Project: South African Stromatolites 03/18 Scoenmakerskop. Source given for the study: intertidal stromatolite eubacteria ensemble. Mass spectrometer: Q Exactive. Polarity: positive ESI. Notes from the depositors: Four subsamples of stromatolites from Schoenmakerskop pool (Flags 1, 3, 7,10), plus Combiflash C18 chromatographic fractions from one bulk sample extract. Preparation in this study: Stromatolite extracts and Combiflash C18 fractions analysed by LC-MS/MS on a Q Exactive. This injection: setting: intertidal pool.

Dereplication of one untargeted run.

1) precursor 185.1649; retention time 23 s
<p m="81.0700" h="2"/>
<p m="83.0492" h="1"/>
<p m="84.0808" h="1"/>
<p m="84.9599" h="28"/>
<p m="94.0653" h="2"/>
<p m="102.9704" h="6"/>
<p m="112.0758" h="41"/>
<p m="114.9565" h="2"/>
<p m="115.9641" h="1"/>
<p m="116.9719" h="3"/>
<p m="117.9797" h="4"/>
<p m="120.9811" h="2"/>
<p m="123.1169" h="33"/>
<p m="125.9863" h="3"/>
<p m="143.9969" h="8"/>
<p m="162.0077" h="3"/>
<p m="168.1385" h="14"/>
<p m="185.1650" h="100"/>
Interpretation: Ion formula C10H21N2O+; adduct and structure open. (p = 0.96).
Annotated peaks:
- 81.0700: C6H9+
- 112.0758: C6H10NO+ (loss of C4H11N)
- 123.1169: C9H15+ (loss of CH6N2O)
- 168.1385: C10H18NO+ (loss of NH3)
- 185.1650: C10H21N2O+ (precursor)

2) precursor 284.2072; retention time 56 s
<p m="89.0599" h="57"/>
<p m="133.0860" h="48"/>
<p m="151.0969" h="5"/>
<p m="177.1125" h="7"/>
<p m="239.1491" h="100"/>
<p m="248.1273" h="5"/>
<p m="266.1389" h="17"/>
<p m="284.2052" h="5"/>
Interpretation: Likely formula C12H26O6 ([M+NH4]+, ion C12H30NO6+). Class: Organooxygen compounds. (p = 0.91).
Candidates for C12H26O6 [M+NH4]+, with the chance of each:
- 3,6,9,12,15-Pentaoxaheptadecan-1-ol, CCOCCOCCOCCOCCOCCO 0.50
- not listed 0.50
Annotated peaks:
- 89.0599: C4H9O2+
- 133.0860: C6H13O3+
- 151.0969: C6H15O4+
- 239.1491: C10H23O6+ (loss of C2H7N)
- 284.2052: C12H30NO6+ (precursor)

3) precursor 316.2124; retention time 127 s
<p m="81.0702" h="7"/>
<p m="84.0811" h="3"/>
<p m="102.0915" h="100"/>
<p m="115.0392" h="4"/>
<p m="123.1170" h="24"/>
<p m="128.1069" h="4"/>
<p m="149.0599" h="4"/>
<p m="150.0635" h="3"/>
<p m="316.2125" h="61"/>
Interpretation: Likely formula C16H29NO5 ([M+H]+, ion C16H30NO5+). Class: Fatty Acyls. (p = 0.91).
Candidates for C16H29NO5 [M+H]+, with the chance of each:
- COC(=O)CCC(=O)OCCN1C(C)(C)CC(O)CC1(C)C 0.11
- CC1(C)CC(OC(=O)CCCC(=O)O)CC(C)(C)N1CCO (in silico) 0.03
- COC(=O)CCC(=O)OC1CC(C)(C)N(CCO)C(C)(C)C1 (in silico) 0.03
- not listed 0.83
Annotated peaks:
- 81.0702: C6H9+
- 102.0915: C5H12NO+
- 115.0392: C5H7O3+
- 123.1170: C9H15+
- 149.0599: C9H9O2+
- 316.2125: C16H30NO5+ (precursor)

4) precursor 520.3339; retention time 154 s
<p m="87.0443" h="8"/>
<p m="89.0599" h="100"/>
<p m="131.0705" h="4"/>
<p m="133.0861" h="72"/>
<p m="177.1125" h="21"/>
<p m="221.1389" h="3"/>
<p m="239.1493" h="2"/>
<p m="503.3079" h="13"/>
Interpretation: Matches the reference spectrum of undecaethylene glycol. Formula C22H46O12, ion [M+NH4]+, structure OCCOCCOCCOCCOCCOCCOCCOCCOCCOCCOCCO. No standard was run, so an isomer is possible. Belongs to Organooxygen compounds.
Annotated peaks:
- 87.0443: C4H7O2+
- 89.0599: C4H9O2+ (piece *CCOCCO)
- 131.0705: C6H11O3+
- 133.0861: C6H13O3+ (piece *CCOCCOCCO)
- 177.1125: C8H17O4+ (piece *CCOCCOCCOCCO)
- 221.1389: C10H21O5+ (piece *CCOCCOCCOCCOCCO)
- 503.3079: C22H47O12+ (loss of NH3)

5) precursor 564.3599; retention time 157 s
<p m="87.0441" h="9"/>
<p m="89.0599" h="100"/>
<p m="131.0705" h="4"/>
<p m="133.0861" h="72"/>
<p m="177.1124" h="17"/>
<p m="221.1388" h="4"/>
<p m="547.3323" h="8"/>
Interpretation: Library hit: dodecaethylene glycol; C24H50O13; [M+NH4]+; OCCOCCOCCOCCOCCOCCOCCOCCOCCOCCOCCOCCO. No standard was run, so an isomer is possible. Compound class: Organic oxygen compounds / Organooxygen compounds.
Annotated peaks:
- 87.0441: C4H7O2+
- 89.0599: C4H9O2+ (piece *CCOCCO)
- 131.0705: C6H11O3+
- 133.0861: C6H13O3+ (piece *CCOCCOCCO)
- 177.1124: C8H17O4+ (piece *CCOCCOCCOCCO)
- 221.1388: C10H21O5+ (piece *CCOCCOCCOCCOCCO)
- 547.3323: C24H51O13+ (loss of NH3)

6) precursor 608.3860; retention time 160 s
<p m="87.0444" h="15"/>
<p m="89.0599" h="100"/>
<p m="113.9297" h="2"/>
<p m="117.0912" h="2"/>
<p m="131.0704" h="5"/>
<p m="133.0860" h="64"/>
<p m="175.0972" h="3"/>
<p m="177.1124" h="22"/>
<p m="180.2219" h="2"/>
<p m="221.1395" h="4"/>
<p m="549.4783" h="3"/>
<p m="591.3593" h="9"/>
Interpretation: [M+NH4]+ of C26H54O14. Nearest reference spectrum HO-PEG13-OH, OCCOCCOCCOCCOCCOCCOCCOCCOCCOCCOCCOCCOCCO; the fit is partial, so an isomer is as likely.
Annotated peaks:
- 87.0444: C4H7O2+
- 89.0599: C4H9O2+
- 117.0912: C6H13O2+
- 133.0860: C6H13O3+
- 177.1124: C8H17O4+
- 221.1395: C10H21O5+

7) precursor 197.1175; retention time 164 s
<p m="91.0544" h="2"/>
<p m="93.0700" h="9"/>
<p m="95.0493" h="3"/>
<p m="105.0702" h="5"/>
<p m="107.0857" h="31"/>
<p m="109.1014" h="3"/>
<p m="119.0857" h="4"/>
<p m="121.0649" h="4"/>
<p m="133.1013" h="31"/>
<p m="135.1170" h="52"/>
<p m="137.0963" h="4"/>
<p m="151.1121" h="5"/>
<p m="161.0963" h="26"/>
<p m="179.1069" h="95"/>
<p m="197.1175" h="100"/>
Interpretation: [M+H]+, C11H16O3, C1(C)(C)CC(O)CC2(C)OC(=O)C=C12, Loliolide [level 2]. (Organoheterocyclic compounds / Benzofurans).
Annotated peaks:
- 91.0544: C7H7+
- 93.0700: C7H9+
- 95.0493: C6H7O+
- 105.0702: C8H9+ (loss of C3H8O3)
- 107.0857: C8H11+ (loss of C3H6O3)
- 109.1014: C8H13+ (loss of C3H4O3)
- 119.0857: C9H11+ (loss of C2H6O3)
- 121.0649: C8H9O+ (loss of C3H8O2)
- 133.1013: C10H13+ (loss of CH2O2 + H2O)
- 135.1170: C10H15+ (loss of CH2O3)
- 137.0963: C9H13O+ (loss of C2H4O2)
- 151.1121: C10H15O+ (loss of CH2O2)
- 161.0963: C11H13O+ (loss of 2 H2O)
- 179.1069: C11H15O2+ (loss of H2O)
- 197.1175: C11H17O3+ (precursor)

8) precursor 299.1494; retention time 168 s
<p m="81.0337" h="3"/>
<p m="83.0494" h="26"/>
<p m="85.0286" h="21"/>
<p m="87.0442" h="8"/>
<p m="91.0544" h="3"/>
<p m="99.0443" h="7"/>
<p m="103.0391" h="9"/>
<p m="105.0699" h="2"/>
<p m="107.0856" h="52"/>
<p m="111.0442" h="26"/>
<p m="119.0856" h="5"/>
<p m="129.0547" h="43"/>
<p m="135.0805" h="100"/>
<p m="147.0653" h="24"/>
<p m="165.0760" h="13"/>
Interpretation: Likely formula C15H22O6 ([M+H]+, ion C15H23O6+). (p = 0.98).
Candidates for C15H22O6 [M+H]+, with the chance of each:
- Cc1ccc(C2OCC(O)C(C(O)C(O)CO)O2)cc1C 0.17
- Cc1ccc(C2OC(CO)C(O)C(C(O)CO)O2)cc1C 0.08
- Cc1ccc(C2OCC(O)C(C(O)C(O)CO)O2)c(C)c1 0.06
- not listed 0.69
Annotated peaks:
- 83.0494: C5H7O+
- 85.0286: C4H5O2+
- 87.0442: C4H7O2+
- 99.0443: C5H7O2+
- 103.0391: C4H7O3+
- 107.0856: C8H11+
- 111.0442: C6H7O2+
- 119.0856: C9H11+
- 129.0547: C6H9O3+
- 135.0805: C9H11O+
- 147.0653: C6H11O4+
- 165.0760: C6H13O5+

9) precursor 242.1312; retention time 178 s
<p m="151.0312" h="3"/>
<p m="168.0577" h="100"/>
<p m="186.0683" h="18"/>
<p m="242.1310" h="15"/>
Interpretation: Putatively threo-Dihydrobupropion (C13H20ClNO, [M+H]+): CC(NC(C)(C)C)C(O)c1cccc(Cl)c1 A positional isomer or stereoisomer could give the same spectrum. Belongs to Benzenoids > Benzene and substituted derivatives.
Annotated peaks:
- 168.0577: C9H11ClN+ (loss of C4H10O)
- 186.0683: C9H13ClNO+ (piece *NC(C)C(O)c1cccc(Cl)c1)
- 242.1310: C13H21ClNO+ (precursor)

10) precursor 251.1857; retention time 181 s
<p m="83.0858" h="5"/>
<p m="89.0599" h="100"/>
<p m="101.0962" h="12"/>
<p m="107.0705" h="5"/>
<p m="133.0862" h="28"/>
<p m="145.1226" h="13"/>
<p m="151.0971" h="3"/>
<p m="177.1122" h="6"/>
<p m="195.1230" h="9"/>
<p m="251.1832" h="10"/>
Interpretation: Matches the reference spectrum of Tetraethyleneglycol monobutyl ether. Formula C12H26O5, ion [M+H]+, structure CCCCOCCOCCOCCOCCO.
Annotated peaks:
- 83.0858: C6H11+
- 89.0599: C4H9O2+ (piece *CCOCCO)
- 101.0962: C6H13O+ (piece *CCOCCCC)
- 107.0705: C4H11O3+ (piece *OCCOCCO)
- 133.0862: C6H13O3+ (piece *CCOCCOCCO)
- 145.1226: C8H17O2+ (piece *CCOCCOCCCC)
- 151.0971: C6H15O4+ (piece *OCCOCCOCCO)
- 177.1122: C8H17O4+ (piece *CCOCCOCCOCCO)
- 195.1230: C8H19O5+ (piece *OCCOCCOCCOCCO)
- 251.1832: C12H27O5+ (precursor)

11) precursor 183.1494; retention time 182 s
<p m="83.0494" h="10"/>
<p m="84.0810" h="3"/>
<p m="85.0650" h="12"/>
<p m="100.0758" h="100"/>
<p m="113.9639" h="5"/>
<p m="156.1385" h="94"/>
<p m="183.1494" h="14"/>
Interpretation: Ion formula C10H19N2O+; adduct and structure open. (p = 0.99).
Annotated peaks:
- 83.0494: C5H7O+
- 85.0650: C5H9O+ (loss of C5H10N2)
- 100.0758: C5H10NO+ (loss of C5H9N)
- 156.1385: C9H18NO+ (loss of HCN)
- 183.1494: C10H19N2O+ (precursor)

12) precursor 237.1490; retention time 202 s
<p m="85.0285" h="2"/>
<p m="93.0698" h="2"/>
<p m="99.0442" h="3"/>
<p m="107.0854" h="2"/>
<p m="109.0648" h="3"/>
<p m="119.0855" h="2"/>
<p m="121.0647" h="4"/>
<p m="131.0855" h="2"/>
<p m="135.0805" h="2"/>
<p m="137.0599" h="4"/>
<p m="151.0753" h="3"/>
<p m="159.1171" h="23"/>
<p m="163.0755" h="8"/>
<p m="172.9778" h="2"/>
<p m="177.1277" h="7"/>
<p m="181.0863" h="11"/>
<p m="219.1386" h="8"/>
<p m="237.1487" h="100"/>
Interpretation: Ion formula C14H21O3+; adduct and structure open. (p = 1.00).
Annotated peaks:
- 85.0285: C4H5O2+
- 93.0698: C7H9+
- 99.0442: C5H7O2+
- 107.0854: C8H11+
- 109.0648: C7H9O+
- 119.0855: C9H11+
- 121.0647: C8H9O+
- 131.0855: C10H11+
- 135.0805: C9H11O+
- 137.0599: C8H9O2+
- 151.0753: C9H11O2+ (loss of C5H10O)
- 159.1171: C12H15+ (loss of C2H6O3)
- 163.0755: C10H11O2+ (loss of C4H10O)
- 177.1277: C12H17O+ (loss of C2H4O2)
- 181.0863: C10H13O3+ (loss of C4H8)
- 219.1386: C14H19O2+ (loss of H2O)
- 237.1487: C14H21O3+ (precursor)

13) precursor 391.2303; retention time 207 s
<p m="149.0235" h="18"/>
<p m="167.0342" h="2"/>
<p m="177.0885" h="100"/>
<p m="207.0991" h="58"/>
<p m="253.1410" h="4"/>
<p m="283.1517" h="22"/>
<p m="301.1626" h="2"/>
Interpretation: Hexa(methoxymethyl)melamine, C15H30N6O6, [M+H]+, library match (level 2). SMILES COCN(COC)c1nc(N(COC)COC)nc(N(COC)COC)n1. Compound class: Organic nitrogen compounds > Organonitrogen compounds.
Annotated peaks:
- 177.0885: C7H9N6+
- 207.0991: C8H11N6O+
- 301.1626: C11H21N6O4+ (loss of C4H10O2)

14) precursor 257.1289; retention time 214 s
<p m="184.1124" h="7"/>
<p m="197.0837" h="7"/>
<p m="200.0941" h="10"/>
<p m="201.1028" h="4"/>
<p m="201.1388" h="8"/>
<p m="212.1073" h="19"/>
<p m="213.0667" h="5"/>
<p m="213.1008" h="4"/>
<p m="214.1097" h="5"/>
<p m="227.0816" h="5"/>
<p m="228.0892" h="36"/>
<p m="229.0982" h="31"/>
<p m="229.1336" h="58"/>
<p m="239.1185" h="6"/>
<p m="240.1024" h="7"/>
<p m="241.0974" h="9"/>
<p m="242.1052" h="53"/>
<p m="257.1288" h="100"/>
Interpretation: Ion formula C15H17N2O2+; adduct and structure open. (p = 1.00).
Annotated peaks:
- 184.1124: C13H14N+ (loss of C2H3NO2)
- 197.0837: C13H11NO+•
- 200.0941: C12H12N2O+•
- 201.1028: C12H13N2O+ (loss of C3H4O)
- 201.1388: C13H17N2+ (loss of C2O2)
- 212.1073: C14H14NO+ (loss of CH3NO)
- 213.0667: C12H9N2O2+ (loss of C3H8)
- 227.0816: C13H11N2O2+ (loss of C2H6)
- 228.0892: C13H12N2O2+•
- 229.0982: C13H13N2O2+ (loss of C2H4)
- 229.1336: C14H17N2O+ (loss of CO)
- 239.1185: C15H15N2O+ (loss of H2O)
- 240.1024: C15H14NO2+ (loss of NH3)
- 241.0974: C14H13N2O2+ (loss of CH4)
- 242.1052: C14H14N2O2+•
- 257.1288: C15H17N2O2+ (precursor)

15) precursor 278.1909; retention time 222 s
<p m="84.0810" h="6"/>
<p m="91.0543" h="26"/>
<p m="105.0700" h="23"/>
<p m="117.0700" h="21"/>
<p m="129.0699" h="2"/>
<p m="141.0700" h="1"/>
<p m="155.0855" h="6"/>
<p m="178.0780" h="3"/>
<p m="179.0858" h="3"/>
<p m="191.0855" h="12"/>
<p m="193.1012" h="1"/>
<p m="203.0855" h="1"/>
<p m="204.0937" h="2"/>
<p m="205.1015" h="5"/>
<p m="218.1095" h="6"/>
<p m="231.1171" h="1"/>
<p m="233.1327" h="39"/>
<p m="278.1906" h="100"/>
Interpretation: [M+H]+ of Amitriptyline (C20H23N); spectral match. CN(C)CCC=C1c2ccccc2CCc2ccccc21. Belongs to Dibenzocycloheptenes.
Annotated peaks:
- 84.0810: C5H10N+
- 91.0543: C7H7+ benzyl/tropylium
- 105.0700: C8H9+
- 117.0700: C9H9+
- 129.0699: C10H9+
- 141.0700: C11H9+
- 155.0855: C12H11+
- 179.0858: C14H11+ (loss of C6H13N)
- 191.0855: C15H11+ (loss of C5H13N)
- 193.1012: C15H13+ (loss of C5H11N)
- 205.1015: C16H13+ (piece *C=C1c2ccccc2CCc2ccccc21)
- 218.1095: C17H14+•
- 233.1327: C18H17+ (loss of C2H7N)
- 278.1906: C20H24N+ (precursor)

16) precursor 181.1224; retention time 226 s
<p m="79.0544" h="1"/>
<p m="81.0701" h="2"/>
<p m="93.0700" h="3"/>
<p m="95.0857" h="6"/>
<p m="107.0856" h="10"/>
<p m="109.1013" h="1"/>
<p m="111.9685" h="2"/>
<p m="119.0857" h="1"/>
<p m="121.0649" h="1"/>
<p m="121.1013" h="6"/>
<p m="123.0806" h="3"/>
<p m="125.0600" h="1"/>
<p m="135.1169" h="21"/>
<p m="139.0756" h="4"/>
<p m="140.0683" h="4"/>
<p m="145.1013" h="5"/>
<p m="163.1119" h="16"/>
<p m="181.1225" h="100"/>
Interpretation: Dihydroactinidiolide, C11H16O2, [M+H]+, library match (level 2). SMILES O1C(=O)C=C2C(C)(C)CCCC12C. (Organoheterocyclic compounds > Benzofurans).
Annotated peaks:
- 79.0544: C6H7+
- 81.0701: C6H9+
- 93.0700: C7H9+ (loss of C4H8O2)
- 95.0857: C7H11+ (loss of C4H6O2)
- 107.0856: C8H11+ (loss of C3H6O2)
- 109.1013: C8H13+ (loss of C3H4O2)
- 119.0857: C9H11+ (loss of C2H6O2)
- 121.0649: C8H9O+ (loss of C3H8O)
- 121.1013: C9H13+ (loss of C2H4O2)
- 123.0806: C8H11O+ (loss of C3H6O)
- 125.0600: C7H9O2+ (loss of C4H8)
- 135.1169: C10H15+ (loss of CH2O2)
- 139.0756: C8H11O2+ (loss of C3H6)
- 145.1013: C11H13+ (loss of 2 H2O)
- 163.1119: C11H15O+ (loss of H2O)
- 181.1225: C11H17O2+ (precursor)

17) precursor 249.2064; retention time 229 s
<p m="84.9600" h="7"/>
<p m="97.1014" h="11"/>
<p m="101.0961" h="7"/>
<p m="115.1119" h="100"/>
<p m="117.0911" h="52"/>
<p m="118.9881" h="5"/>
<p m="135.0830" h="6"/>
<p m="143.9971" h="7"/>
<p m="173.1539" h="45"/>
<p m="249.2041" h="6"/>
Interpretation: Likely formula C13H28O4 ([M+H]+, ion C13H29O4+). Class: Organooxygen compounds. (p = 0.99).
Candidates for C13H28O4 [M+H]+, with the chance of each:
- Tri(propylene glycol) butyl ether, CCCCOCC(C)OCC(C)OCC(C)O 0.30
- 2-[2-(2-butoxypropoxy)propoxy]propan-1-ol, CCCCOC(C)COC(C)COC(C)CO 0.08
- 1-[1-(2-butoxypropoxy)propan-2-yloxy]propan-2-ol, CCCCOC(C)COCC(C)OCC(C)O 0.04
- not listed 0.58
Annotated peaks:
- 97.1014: C7H13+
- 101.0961: C6H13O+
- 115.1119: C7H15O+
- 117.0911: C6H13O2+
- 173.1539: C10H21O2+ (loss of C3H8O2)
- 249.2041: C13H29O4+ (precursor)

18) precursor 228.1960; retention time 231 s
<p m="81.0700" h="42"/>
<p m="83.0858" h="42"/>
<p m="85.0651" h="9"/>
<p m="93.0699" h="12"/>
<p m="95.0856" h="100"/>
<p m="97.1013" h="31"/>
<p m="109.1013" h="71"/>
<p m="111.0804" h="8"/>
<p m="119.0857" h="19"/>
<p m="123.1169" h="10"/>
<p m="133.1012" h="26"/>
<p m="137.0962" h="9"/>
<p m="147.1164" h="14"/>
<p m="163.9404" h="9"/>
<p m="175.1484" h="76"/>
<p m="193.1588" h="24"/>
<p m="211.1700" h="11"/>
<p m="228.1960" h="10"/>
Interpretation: Ion formula C13H26NO2+; adduct and structure open. Class: Fatty Acyls. (p = 1.00).
Annotated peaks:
- 81.0700: C6H9+
- 83.0858: C6H11+
- 85.0651: C5H9O+
- 93.0699: C7H9+
- 95.0856: C7H11+
- 97.1013: C7H13+
- 109.1013: C8H13+
- 111.0804: C7H11O+
- 119.0857: C9H11+
- 123.1169: C9H15+
- 133.1012: C10H13+ (loss of C3H13NO2)
- 147.1164: C11H15+ (loss of C2H11NO2)
- 175.1484: C13H19+ (loss of 2 H2O + NH3)
- 193.1588: C13H21O+ (loss of H2O + NH3)
- 211.1700: C13H23O2+ (loss of NH3)
- 228.1960: C13H26NO2+ (precursor)

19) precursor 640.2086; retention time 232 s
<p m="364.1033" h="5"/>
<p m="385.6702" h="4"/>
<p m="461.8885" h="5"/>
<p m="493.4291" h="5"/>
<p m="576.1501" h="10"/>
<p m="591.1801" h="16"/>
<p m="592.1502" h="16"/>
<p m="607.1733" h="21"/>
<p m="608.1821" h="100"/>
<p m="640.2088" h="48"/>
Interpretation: Unknown.

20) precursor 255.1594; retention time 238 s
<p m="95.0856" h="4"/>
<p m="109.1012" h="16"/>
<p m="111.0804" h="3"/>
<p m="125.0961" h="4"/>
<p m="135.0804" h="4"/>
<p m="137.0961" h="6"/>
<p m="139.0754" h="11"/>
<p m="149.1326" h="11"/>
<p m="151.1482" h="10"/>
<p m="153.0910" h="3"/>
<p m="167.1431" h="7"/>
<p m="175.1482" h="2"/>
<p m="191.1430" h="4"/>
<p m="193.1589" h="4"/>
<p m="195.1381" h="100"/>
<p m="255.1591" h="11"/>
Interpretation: Ion formula C14H23O4+; adduct and structure open. (p = 0.99).
Annotated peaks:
- 95.0856: C7H11+
- 109.1012: C8H13+
- 125.0961: C8H13O+
- 137.0961: C9H13O+
- 139.0754: C8H11O2+
- 149.1326: C11H17+
- 151.1482: C11H19+
- 167.1431: C11H19O+ (loss of C3H4O3)
- 195.1381: C12H19O2+ (loss of C2H4O2)
- 255.1591: C14H23O4+ (precursor)
